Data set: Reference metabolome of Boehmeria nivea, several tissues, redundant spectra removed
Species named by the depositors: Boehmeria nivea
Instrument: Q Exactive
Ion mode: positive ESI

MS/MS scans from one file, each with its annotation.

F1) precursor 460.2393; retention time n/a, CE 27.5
149.1174; 100 = C7H17O3+
73.0656; 70 = C4H9O+
59.0500; 52 = C3H7O+
85.0291; 28 = C4H5O2+
73.0292; 22 = C3H5O2+
97.0290; 21 = C5H5O2+
117.0915; 15 = C6H13O2+
69.0343; 12 = C4H5O+
115.0394; 10 = C5H7O3+
145.0497; 9 = C6H9O4+
131.1069; 9 = C7H15O2+
57.0344; 9 = C3H5O+
133.0496; 8 = C5H9O4+
127.0392; 8 = C6H7O3+
61.0293; 5 = C2H5O2+
Likely formula C18H34O12 ([M+NH4]+, ion C18H38NO12+).

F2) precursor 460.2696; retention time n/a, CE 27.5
460.2697; 100 = precursor
416.2432; 98 = C24H34NO5+ (C2H4O lost)
176.1071; 51 = C11H14NO+
205.1099; 51 = C12H15NO2+•
176.0709; 35 = C10H10NO2+
204.1021; 30 = C12H14NO2+
398.2324; 11
148.0759; 8 = C9H10NO+
177.1150; 6
190.0862; 4 = C11H12NO2+
Ion formula probably C26H38NO6+.

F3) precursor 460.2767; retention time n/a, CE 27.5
86.0971; 100 = C5H12N+
173.1286; 67 = C8H17N2O2+
143.1180; 45 = C7H15N2O+
258.1451; 34 = C11H20N3O4+
201.1235; 31 = C9H17N2O3+
343.2340; 26 = C16H31N4O4+ (C4H7NO3 lost)
171.1129; 22 = C8H15N2O2+
371.2291; 15 = C17H31N4O5+ (C3H7NO2 lost)
87.0559; 10 = C3H7N2O+
60.0452; 10 = C2H6NO+
260.1606; 9 = C11H22N3O4+
75.0561; 8 = C2H7N2O+
128.1073; 7 = C7H14NO+
69.0707; 5 = C5H9+
203.1389; 4 = C9H19N2O3+
Likely formula C20H37N5O7 ([M+H]+, ion C20H38N5O7+).

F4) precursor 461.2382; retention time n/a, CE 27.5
281.1748; 100 = C16H25O4+ (C6H12O6 lost)
79.0549; 26 = C6H7+
93.0705; 25 = C7H9+
417.2465; 23
91.0548; 19 = C7H7+
81.0706; 17 = C6H9+
67.0551; 16 = C5H7+
147.1168; 13 = C11H15+
105.0704; 12 = C8H9+
171.1169; 12 = C13H15+
95.0861; 10 = C7H11+
207.1381; 10 = C13H19O2+
205.1085; 8 = C9H17O5+
119.0856; 8 = C9H11+
83.0496; 7 = C5H7O+
129.0700; 7 = C10H9+
95.0497; 6 = C6H7O+
55.0552; 6 = C4H7+
Likely formula C22H36O10 ([M+H]+, ion C22H37O10+).

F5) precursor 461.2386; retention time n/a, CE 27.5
281.1749; 100 = C16H25O4+ (C6H12O6 lost)
417.2513; 53
79.0549; 29 = C6H7+
93.0705; 25 = C7H9+
67.0551; 22 = C5H7+
81.0707; 21 = C6H9+
91.0549; 20 = C7H7+
105.0703; 18 = C8H9+
147.1167; 16 = C11H15+
375.1999; 11
119.0858; 10 = C9H11+
55.0551; 10 = C4H7+
95.0860; 10 = C7H11+
107.0861; 10 = C8H11+
97.0654; 9 = C6H9O+
171.1169; 9 = C13H15+
331.1234; 9
69.0708; 8 = C5H9+
Likely formula C22H36O10 ([M+H]+, ion C22H37O10+).

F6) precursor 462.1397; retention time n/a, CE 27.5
328.1180; 100 = C18H18NO5+ (C4H6O5 lost)
311.0912; 58
293.0808; 53 = C18H13O4+ (C4H11NO6 lost)
251.0704; 36 = C16H11O3+
310.1074; 33 = C18H16NO4+ (C4H8O6 lost)
137.0598; 31 = C8H9O2+
462.1388; 27 = precursor
205.0649; 24 = C15H9O+
278.0569; 23
265.0859; 21 = C17H13O3+ (C5H11NO7 lost)
223.0754; 19 = C15H11O2+
283.0965; 19 = C17H15O4+ (C5H9NO6 lost)
250.0625; 18 = C16H10O3+•
299.0913; 15 = C17H15O5+ (C5H9NO5 lost)
278.0822; 15 = C17H12NO3+ (C5H12O7 lost)
250.0868; 11 = C16H12NO2+
233.0599; 11 = C16H9O2+
295.0839; 9
Likely formula C22H23NO10 ([M+H]+, ion C22H24NO10+).

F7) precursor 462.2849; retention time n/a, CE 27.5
291.1955; 100 = C18H27O3+ (C8H13NO3 lost)
462.2849; 79 = precursor
81.0706; 40 = C6H9+
137.0598; 34 = C8H9O2+
79.0550; 20 = C6H7+
119.0859; 20 = C9H11+
91.0548; 18 = C7H7+
95.0497; 15 = C6H7O+
273.1851; 14 = C18H25O2+ (C8H15NO4 lost)
147.0805; 13 = C10H11O+
67.0552; 12 = C5H7+
69.0707; 12 = C5H9+
93.0705; 12 = C7H9+
55.0551; 11 = C4H7+
117.0703; 11 = C9H9+
107.0859; 10 = C8H11+
445.2589; 10 = C26H37O6+ (NH3 lost)
145.1012; 10 = C11H13+
Ion formula probably C26H40NO6+.

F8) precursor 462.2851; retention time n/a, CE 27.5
462.2855; 100 = precursor
291.1955; 67 = C18H27O3+ (C8H13NO3 lost)
81.0707; 35 = C6H9+
137.0599; 26 = C8H9O2+
79.0550; 19 = C6H7+
91.0549; 18 = C7H7+
119.0859; 17 = C9H11+
67.0551; 16 = C5H7+
427.2477; 15
69.0707; 15 = C5H9+
93.0704; 12 = C7H9+
95.0496; 12 = C6H7O+
445.2588; 12 = C26H37O6+ (NH3 lost)
105.0703; 11 = C8H9+
55.0551; 10 = C4H7+
107.0859; 10 = C8H11+
302.1753; 9 = C18H24NO3+ (C8H16O3 lost)
81.0343; 9 = C5H5O+
Ion formula probably C26H40NO6+.

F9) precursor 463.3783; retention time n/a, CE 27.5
177.0910; 100 = C11H13O2+
445.3684; 63 = C29H49O3+ (H2O lost)
139.0754; 36 = C8H11O2+
69.0708; 35 = C5H9+
81.0706; 30 = C6H9+
83.0863; 26 = C6H11+
137.0596; 20 = C8H9O2+
55.0552; 19 = C4H7+
95.0861; 19 = C7H11+
57.0708; 19 = C4H9+
417.3733; 19 = C28H49O2+ (CH2O2 lost)
403.3595; 19 = C27H47O2+ (C2H4O2 lost)
427.3589; 19 = C29H47O2+ (2 H2O lost)
107.0860; 19 = C8H11+
71.0863; 16 = C5H11+
93.0704; 16 = C7H9+
97.1017; 14 = C7H13+
193.0861; 14 = C11H13O3+
Composition C29H51O4+; not identified further.

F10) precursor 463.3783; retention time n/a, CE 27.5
139.0754; 100 = C8H11O2+
445.3678; 56 = C29H49O3+ (H2O lost)
463.3780; 55 = precursor
127.0756; 45 = C7H11O2+
57.0708; 28 = C4H9+
71.0863; 27 = C5H11+
69.0708; 25 = C5H9+
177.0908; 20 = C11H13O2+
83.0862; 19 = C6H11+
81.0706; 19 = C6H9+
347.3303; 17
417.3713; 17
125.0602; 16 = C7H9O2+
55.0551; 15 = C4H7+
85.1018; 14 = C6H13+
95.0861; 13 = C7H11+
123.0805; 12 = C8H11O+
319.2984; 11
Composition C29H51O4+; not identified further.

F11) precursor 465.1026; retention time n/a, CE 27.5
303.0499; 100 = C15H11O7+ (C6H10O5 lost)
85.0291; 11 = C4H5O2+
238.1601; 8
229.0498; 5 = C13H9O4+
153.0181; 4 = C7H5O4+
97.0290; 4 = C5H5O2+
137.0234; 4 = C7H5O3+
Neutral formula C21H20O12 ([M+H]+); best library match Hyperoside, SMILES O=c1c(OC2OC(CO)C(O)C(O)C2O)c(-c2ccc(O)c(O)c2)oc2cc(O)cc(O)c12. Alternative with the same formula: Isoquercitroside (O=c1c(OC2OC(C(O)CO)C(O)C2O)c(-c2ccc(O)c(O)c2)oc2cc(O)cc(O)c12). Compound class: Phenylpropanoids and polyketides > Flavonoids.

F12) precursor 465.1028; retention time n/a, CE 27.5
303.0499; 100 = C15H11O7+ (C6H10O5 lost)
85.0291; 11 = C4H5O2+
229.0496; 5 = C13H9O4+
238.1600; 5
153.0183; 4 = C7H5O4+
Putatively Hyperoside (C21H20O12, [M+H]+): OC1C(CO)OC(Oc2c(-c3ccc(O)c(O)c3)oc3cc(O)cc(O)c3c2=O)C(O)C1O Could also be Isoquercitroside (O=c1c(OC2OC(C(O)CO)C(O)C2O)c(-c2ccc(O)c(O)c2)oc2cc(O)cc(O)c12).

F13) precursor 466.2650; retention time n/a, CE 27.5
269.1748; 100 = C15H25O4+ (C6H15NO6 lost)
81.0705; 94 = C6H9+
95.0860; 23 = C7H11+
67.0551; 22 = C5H7+
79.0549; 20 = C6H7+
137.1326; 20 = C10H17+
93.0705; 19 = C7H9+
85.0291; 17 = C4H5O2+
149.1327; 16 = C11H17+
107.0858; 11 = C8H11+
115.0392; 10 = C5H7O3+
57.0344; 9 = C3H5O+
97.0288; 9 = C5H5O2+
73.0293; 9 = C3H5O2+
69.0706; 9 = C5H9+
97.0655; 8 = C6H9O+
159.1168; 8 = C12H15+
177.1276; 7 = C12H17O+
Likely formula C21H36O10 ([M+NH4]+, ion C21H40NO10+).

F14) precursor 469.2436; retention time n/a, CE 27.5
81.0706; 100 = C6H9+
95.0861; 45 = C7H11+
119.0858; 42 = C9H11+
105.0704; 39 = C8H9+
109.1016; 37 = C8H13+
85.0291; 36 = C4H5O2+
107.0860; 33 = C8H11+
93.0705; 29 = C7H9+
121.1015; 29 = C9H13+
159.1170; 28 = C12H15+
133.1013; 27 = C10H13+
69.0343; 27 = C4H5O+
145.1013; 23 = C11H13+
81.0342; 22 = C5H5O+
147.1169; 21 = C11H15+
79.0549; 21 = C6H7+
67.0551; 20 = C5H7+
69.0707; 19 = C5H9+
Likely formula C24H36O9 ([M+H]+, ion C24H37O9+).

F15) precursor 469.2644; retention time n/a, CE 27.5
83.0862; 100 = C6H11+
157.1588; 92 = C10H21O+
69.0707; 52 = C5H9+
139.1482; 40 = C10H19+
55.0551; 39 = C4H7+
85.0291; 38 = C4H5O2+
57.0708; 25 = C4H9+
97.0653; 21 = C6H9O+
71.0863; 20 = C5H11+
97.0288; 20 = C5H5O2+
81.0705; 20 = C6H9+
97.1018; 19 = C7H13+
259.0967; 18
69.0344; 17 = C4H5O+
277.1076; 17
215.0704; 12 = C13H11O3+
173.0228; 12
67.0551; 12 = C5H7+
Likely formula C21H40O11 ([M+H]+, ion C21H41O11+). Class: Fatty Acyls.

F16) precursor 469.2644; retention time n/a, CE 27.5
83.0862; 100 = C6H11+
157.1588; 77 = C10H21O+
69.0707; 59 = C5H9+
85.0291; 39 = C4H5O2+
139.1482; 38 = C10H19+
55.0551; 37 = C4H7+
57.0708; 25 = C4H9+
81.0706; 24 = C6H9+
97.1017; 22 = C7H13+
97.0289; 19 = C5H5O2+
71.0862; 19 = C5H11+
69.0343; 16 = C4H5O+
95.0861; 16 = C7H11+
119.0857; 16 = C9H11+
97.0655; 15 = C6H9O+
175.1692; 15 = C10H23O2+
105.0703; 14 = C8H9+
107.0860; 13 = C8H11+
Likely formula C21H40O11 ([M+H]+, ion C21H41O11+). Class: Fatty Acyls.

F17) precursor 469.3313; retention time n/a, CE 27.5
119.0858; 100 = C9H11+
147.1169; 84 = C11H15+
107.0860; 79 = C8H11+
105.0703; 75 = C8H9+
95.0861; 74 = C7H11+
201.1638; 71 = C15H21+
83.0498; 69 = C5H7O+
145.1012; 62 = C11H13+
81.0706; 59 = C6H9+
159.1169; 58 = C12H15+
121.1014; 58 = C9H13+
93.0704; 57 = C7H9+
133.1013; 57 = C10H13+
469.3329; 57 = precursor
131.0857; 50 = C10H11+
187.1482; 50 = C14H19+
109.1015; 44 = C8H13+
123.1170; 39 = C9H15+
Likely formula C30H44O4 ([M+H]+, ion C30H45O4+).
Possible structures for C30H44O4 [M+H]+ (probability): CC1(C(=O)O)CCC2(C)CCC3(C)C(=C2C1)CC(=O)C1C2(C)CCC(=O)C(C)(C)C2CCC13C 8% | CC1(C)CCC23CCC4(C)C(CCC5C6(C)CC(=O)C(=O)C(C)(C)C6CCC54C)C2C1OC3=O 3% | other 89%

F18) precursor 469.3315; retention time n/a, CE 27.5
191.1795; 100 = C14H23+
469.3325; 81 = precursor
119.0859; 64 = C9H11+
95.0861; 62 = C7H11+
105.0704; 61 = C8H9+
107.0860; 56 = C8H11+
145.1013; 51 = C11H13+
173.1328; 49 = C13H17+
133.1014; 49 = C10H13+
159.1170; 48 = C12H15+
189.1638; 46 = C14H21+
121.1016; 46 = C9H13+
93.0705; 44 = C7H9+
187.1485; 43 = C14H19+
131.0857; 43 = C10H11+
81.0706; 42 = C6H9+
135.1169; 41 = C10H15+
157.1013; 40 = C12H13+
Composition C30H45O4+; not identified further. Class: Prenol lipids.

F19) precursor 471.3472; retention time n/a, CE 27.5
471.3473; 100 = precursor
229.1588; 62 = C16H21O+
453.3367; 41 = C30H45O3+ (H2O lost)
81.0707; 14 = C6H9+
247.1697; 12 = C16H23O2+
121.1016; 10 = C9H13+
107.0860; 10 = C8H11+
233.1537; 10 = C15H21O2+
95.0861; 9 = C7H11+
283.2049; 8
109.1015; 8 = C8H13+
119.0854; 8 = C9H11+
145.1008; 7 = C11H13+
133.1014; 6 = C10H13+
93.0705; 6 = C7H9+
123.1171; 6 = C9H15+
175.1119; 6 = C12H15O+
215.1439; 6 = C15H19O+
Composition C30H47O4+; not identified further.

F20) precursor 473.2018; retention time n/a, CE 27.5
95.0861; 100 = C7H11+
207.1381; 84 = C13H19O2+
149.0962; 46 = C10H13O+
123.0807; 38 = C8H11O+
67.0551; 26 = C5H7+
189.1272; 23 = C13H17O+
119.0859; 17 = C9H11+
135.1172; 16 = C10H15+
85.0291; 16 = C4H5O2+
85.0655; 14 = C5H9O+
107.0859; 14 = C8H11+
161.1329; 13 = C12H17+
105.0188; 11 = C3H5O4+
113.0601; 11 = C6H9O2+
127.0394; 10 = C6H7O3+
163.1118; 10 = C11H15O+
121.1015; 10 = C9H13+
105.0701; 9 = C8H9+
Composition C22H33O11+; not identified further.

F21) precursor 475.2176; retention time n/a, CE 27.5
209.1539; 100 = C13H21O2+
227.1644; 90 = C13H23O3+
95.0497; 53 = C6H7O+
85.0291; 50 = C4H5O2+
133.1012; 47 = C10H13+
191.1433; 41 = C13H19O+
147.1169; 36 = C11H15+
109.0653; 31 = C7H9O+
153.0911; 30 = C9H13O2+
69.0343; 29 = C4H5O+
121.1014; 23 = C9H13+
127.0390; 21 = C6H7O3+
105.0704; 21 = C8H9+
97.0654; 20 = C6H9O+
107.0862; 19 = C8H11+
105.0188; 19 = C3H5O4+
87.0086; 18 = C3H3O3+
97.0288; 18 = C5H5O2+
Composition C22H35O11+; not identified further.

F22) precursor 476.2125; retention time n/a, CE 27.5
133.0497; 100 = C5H9O4+
115.0393; 85 = C5H7O3+
69.0343; 74 = C4H5O+
97.0289; 61 = C5H5O2+
85.0291; 57 = C4H5O2+
87.0447; 54 = C4H7O2+
165.0911; 36 = C10H13O2+
57.0344; 23 = C3H5O+
137.0597; 15 = C8H9O2+
124.0394; 12
150.0763; 10 = C5H12NO4+
124.0517; 9
127.0392; 9 = C6H7O3+
105.0701; 8 = C8H9+
145.0498; 8 = C6H9O4+
81.0341; 6 = C5H5O+
198.1129; 6 = C10H16NO3+
59.0500; 5 = C3H7O+
Likely formula C21H30O11 ([M+NH4]+, ion C21H34NO11+). Class: Organooxygen compounds.
Possible structures for C21H30O11 [M+NH4]+ (probability): 2-Methoxy-4-allylphenyl 6-O-apio-furanosyl-glucopyranoside, C=CCc1ccc(OC2OC(COC3OCC(O)(CO)C3O)C(O)C(O)C2O)c(OC)c1 50% | Gein, C=CCc1ccc(OC2OC(COC3OCC(O)C(O)C3O)C(O)C(O)C2O)c(OC)c1 4% | other 46%

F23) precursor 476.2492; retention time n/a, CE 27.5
175.1483; 100 = C13H19+
119.0858; 29 = C9H11+
133.1014; 27 = C10H13+
198.1125; 12 = C10H16NO3+
216.1230; 8 = C10H18NO4+
105.0703; 7 = C8H9+
69.0707; 6 = C5H9+
85.0291; 6 = C4H5O2+
147.1168; 4 = C11H15+
Likely formula C22H34O10 ([M+NH4]+, ion C22H38NO10+). Class: Prenol lipids.

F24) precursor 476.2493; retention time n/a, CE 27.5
137.0962; 100 = C9H13O+
135.1170; 93 = C10H15+
193.1588; 87 = C13H21O+
105.0187; 86 = C3H5O4+
109.1016; 85 = C8H13+
121.1015; 68 = C9H13+
85.0291; 61 = C4H5O2+
175.1482; 53 = C13H19+
95.0861; 47 = C7H11+
127.0392; 46 = C6H7O3+
119.0857; 41 = C9H11+
231.0501; 32 = C9H11O7+
145.0496; 29 = C6H9O4+
67.0551; 27 = C5H7+
87.0083; 27 = C3H3O3+
123.0806; 25 = C8H11O+
139.1119; 25 = C9H15O+
149.1325; 25 = C11H17+
Likely formula C22H34O10 ([M+NH4]+, ion C22H38NO10+).
Possible structures for C22H34O10 [M+NH4]+ (probability): CC1=CC(=O)CC(C)(C)C1CCC(C)OC1OC(COC(=O)CC(=O)O)C(O)C(O)C1O 19% | other 81%

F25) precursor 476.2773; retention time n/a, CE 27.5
335.2578; 100
62.0609; 49 = C2H8NO+
81.0705; 31 = C6H9+
67.0550; 31 = C5H7+
93.0704; 30 = C7H9+
79.0549; 26 = C6H7+
261.2209; 26
91.0548; 23 = C7H7+
95.0860; 22 = C7H11+
317.2478; 16 = C21H33O2+ (C2H10NO5P lost)
107.0860; 15 = C8H11+
105.0703; 15 = C8H9+
131.0855; 15 = C10H11+
97.0652; 14 = C6H9O+
243.2108; 14 = C18H27+
304.2634; 14 = C20H34NO+ (C3H9O6P lost)
119.0857; 13 = C9H11+
415.2231; 12
Level 3: LPE 18:3 | C23H42NO7P | [M+H]+. Double-bond position and branching are not determined.

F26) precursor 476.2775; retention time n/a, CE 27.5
335.2579; 100
67.0551; 30 = C5H7+
81.0706; 28 = C6H9+
93.0704; 18 = C7H9+
95.0861; 18 = C7H11+
79.0549; 16 = C6H7+
304.2629; 11
91.0548; 10 = C7H7+
107.0860; 9 = C8H11+
55.0551; 8 = C4H7+
105.0704; 6 = C8H9+
121.1014; 6 = C9H13+
131.0856; 5 = C10H11+
109.1014; 5 = C8H13+
69.0707; 5 = C5H9+
57.0344; 5 = C3H5O+
[M+H]+ of LPE 18:3, C23H42NO7P (rule-based lipid annotation). The chain is known only by its carbons and double bonds.

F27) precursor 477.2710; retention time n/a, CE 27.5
86.0971; 100 = C5H12N+
160.0759; 54 = C10H10NO+
206.0813; 52 = C11H12NO3+
223.1079; 43 = C11H15N2O3+
336.1916; 36
319.1653; 32 = C17H23N2O4+ (C7H14N2O2 lost)
477.2724; 30 = precursor
449.2760; 21 = C23H37N4O5+ (CO lost)
189.0547; 17 = C11H9O3+
364.1867; 16 = C18H26N3O5+ (C6H11NO lost)
432.2495; 15 = C23H34N3O5+ (CH3NO lost)
291.1704; 13 = C16H23N2O3+ (C8H14N2O3 lost)
177.1023; 12 = C10H13N2O+
69.0707; 12 = C5H9+
145.0648; 11 = C10H9O+
199.1806; 8 = C11H23N2O+
431.2655; 8 = C23H35N4O4+ (CH2O2 lost)
227.1761; 8 = C12H23N2O2+
Likely formula C24H36N4O6 ([M+H]+, ion C24H37N4O6+). Class: Carboxylic acids and derivatives.

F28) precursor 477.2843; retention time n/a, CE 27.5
477.2844; 100 = precursor
459.2740; 66 = C27H39O6+ (H2O lost)
441.2635; 63 = C27H37O5+ (2 H2O lost)
131.0856; 36 = C10H11+
367.2268; 36 = C24H31O3+ (C3H10O4 lost)
91.0548; 33 = C7H7+
305.2661; 31
143.0856; 31 = C11H11+
67.0550; 30 = C5H7+
81.0705; 30 = C6H9+
105.0703; 30 = C8H9+
129.0700; 26 = C10H9+
145.1012; 26 = C11H13+
155.0855; 26 = C12H11+
93.0704; 24 = C7H9+
157.1013; 23 = C12H13+
79.0549; 23 = C6H7+
117.0702; 22 = C9H9+
Ion formula probably C27H41O7+.

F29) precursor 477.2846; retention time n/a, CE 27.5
477.2850; 100 = precursor
441.2638; 65 = C27H37O5+ (2 H2O lost)
459.2739; 64
367.2269; 35 = C24H31O3+ (C3H10O4 lost)
91.0548; 30 = C7H7+
129.0701; 29 = C10H9+
131.0857; 29 = C10H11+
93.0705; 28 = C7H9+
143.0857; 28 = C11H11+
67.0551; 27 = C5H7+
81.0706; 27 = C6H9+
169.1013; 26 = C13H13+
79.0549; 26 = C6H7+
105.0703; 26 = C8H9+
155.0856; 24 = C12H11+
157.1013; 23 = C12H13+
385.2380; 23 = C24H33O4+ (C3H8O3 lost)
417.2640; 22 = C25H37O5+ (C2H4O2 lost)
Composition C27H41O7+; not identified further.
